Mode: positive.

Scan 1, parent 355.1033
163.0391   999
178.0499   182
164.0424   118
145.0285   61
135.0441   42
The ion is C16H19O9+. Elutes at 1.8 min.

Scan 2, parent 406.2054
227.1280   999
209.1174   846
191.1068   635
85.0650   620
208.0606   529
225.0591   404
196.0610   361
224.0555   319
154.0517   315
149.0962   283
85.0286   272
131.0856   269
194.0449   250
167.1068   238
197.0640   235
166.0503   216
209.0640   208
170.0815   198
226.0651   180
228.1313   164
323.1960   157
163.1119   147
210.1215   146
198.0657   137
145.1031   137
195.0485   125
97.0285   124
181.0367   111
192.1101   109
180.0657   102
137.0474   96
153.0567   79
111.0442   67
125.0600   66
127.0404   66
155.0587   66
The ion is C18H32NO9+. Class: Fatty Acyls. Elutes at 2.0 min.

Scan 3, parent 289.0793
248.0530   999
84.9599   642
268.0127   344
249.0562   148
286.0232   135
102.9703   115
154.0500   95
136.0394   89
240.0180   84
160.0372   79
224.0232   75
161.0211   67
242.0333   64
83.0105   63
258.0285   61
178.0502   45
No confident match or formula. Elutes at 2.1 min.

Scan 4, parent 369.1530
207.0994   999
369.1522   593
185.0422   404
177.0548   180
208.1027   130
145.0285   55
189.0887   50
Likely formula C16H26O8 ([M+Na]+, ion C16H26NaO8+). Elutes at 2.2 min.

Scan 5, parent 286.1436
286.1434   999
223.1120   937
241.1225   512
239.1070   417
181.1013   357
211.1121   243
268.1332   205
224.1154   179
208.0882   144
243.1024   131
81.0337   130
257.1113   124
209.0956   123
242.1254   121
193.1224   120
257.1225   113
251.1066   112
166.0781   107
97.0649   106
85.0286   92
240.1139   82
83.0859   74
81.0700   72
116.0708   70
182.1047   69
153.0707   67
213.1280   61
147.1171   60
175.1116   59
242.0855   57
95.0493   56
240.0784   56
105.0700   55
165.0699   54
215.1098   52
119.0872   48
Likely formula C17H19NO3 ([M+H]+, ion C17H20NO3+). Elutes at 2.4 min.

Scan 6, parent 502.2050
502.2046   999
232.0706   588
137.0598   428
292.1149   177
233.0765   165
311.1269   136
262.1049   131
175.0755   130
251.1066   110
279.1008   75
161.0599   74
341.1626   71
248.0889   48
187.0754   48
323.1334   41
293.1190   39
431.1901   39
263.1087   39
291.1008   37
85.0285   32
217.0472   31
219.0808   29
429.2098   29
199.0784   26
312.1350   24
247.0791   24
The ion is C24H33NNaO9+. This ion alone may not settle the call. Elutes at 2.4 min.

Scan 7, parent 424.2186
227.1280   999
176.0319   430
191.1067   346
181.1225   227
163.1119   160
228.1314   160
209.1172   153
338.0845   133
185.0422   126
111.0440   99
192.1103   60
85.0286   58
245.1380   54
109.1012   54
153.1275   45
Likely formula C18H30O10 ([M+NH4]+, ion C18H34NO10+). Elutes at 2.5 min.

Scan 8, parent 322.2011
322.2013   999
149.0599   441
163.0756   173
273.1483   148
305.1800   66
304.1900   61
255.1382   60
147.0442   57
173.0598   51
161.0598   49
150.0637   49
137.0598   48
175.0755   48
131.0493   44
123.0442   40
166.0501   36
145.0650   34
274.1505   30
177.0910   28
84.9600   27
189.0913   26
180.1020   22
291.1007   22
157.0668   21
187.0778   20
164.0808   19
The ion is C18H28NO4+. Elutes at 2.8 min.

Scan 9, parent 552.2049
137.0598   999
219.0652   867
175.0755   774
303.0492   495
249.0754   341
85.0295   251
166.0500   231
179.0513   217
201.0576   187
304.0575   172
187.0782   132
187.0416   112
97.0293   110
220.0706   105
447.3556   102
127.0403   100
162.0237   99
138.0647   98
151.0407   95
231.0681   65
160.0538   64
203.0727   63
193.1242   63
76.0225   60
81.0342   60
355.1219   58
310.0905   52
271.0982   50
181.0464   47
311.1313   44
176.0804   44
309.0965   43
The ion is C26H34NO12+. Elutes at 2.8 min.

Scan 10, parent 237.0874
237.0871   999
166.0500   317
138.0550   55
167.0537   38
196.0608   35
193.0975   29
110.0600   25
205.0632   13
Likely formula C11H12N2O4 ([M+H]+, ion C11H13N2O4+). Elutes at 2.8 min.

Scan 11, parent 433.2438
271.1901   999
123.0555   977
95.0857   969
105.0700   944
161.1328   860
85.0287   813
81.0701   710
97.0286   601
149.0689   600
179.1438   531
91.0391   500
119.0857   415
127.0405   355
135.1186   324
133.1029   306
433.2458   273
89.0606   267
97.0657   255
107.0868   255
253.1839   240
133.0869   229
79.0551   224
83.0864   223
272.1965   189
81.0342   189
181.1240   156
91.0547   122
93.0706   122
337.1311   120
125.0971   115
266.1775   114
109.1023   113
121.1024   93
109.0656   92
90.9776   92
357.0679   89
The ion is C21H37O9+. This ion alone may not settle the call. Elutes at 3.1 min.

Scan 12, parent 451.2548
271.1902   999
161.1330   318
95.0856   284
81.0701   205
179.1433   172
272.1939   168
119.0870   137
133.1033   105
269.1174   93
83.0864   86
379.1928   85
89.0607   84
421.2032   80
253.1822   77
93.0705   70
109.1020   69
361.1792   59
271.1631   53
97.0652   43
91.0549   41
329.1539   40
Likely formula C21H38O10 ([M+H]+, ion C21H39O10+). Elutes at 3.1 min.

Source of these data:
Organism: Zea mays
MS platform: Q-Exactive
Preparation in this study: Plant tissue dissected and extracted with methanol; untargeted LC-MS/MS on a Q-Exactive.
Material: corn plant tissue
Extract: methanol
Treatment: untreated control
Data set: Corn-Bacillus Interaction V
MassIVE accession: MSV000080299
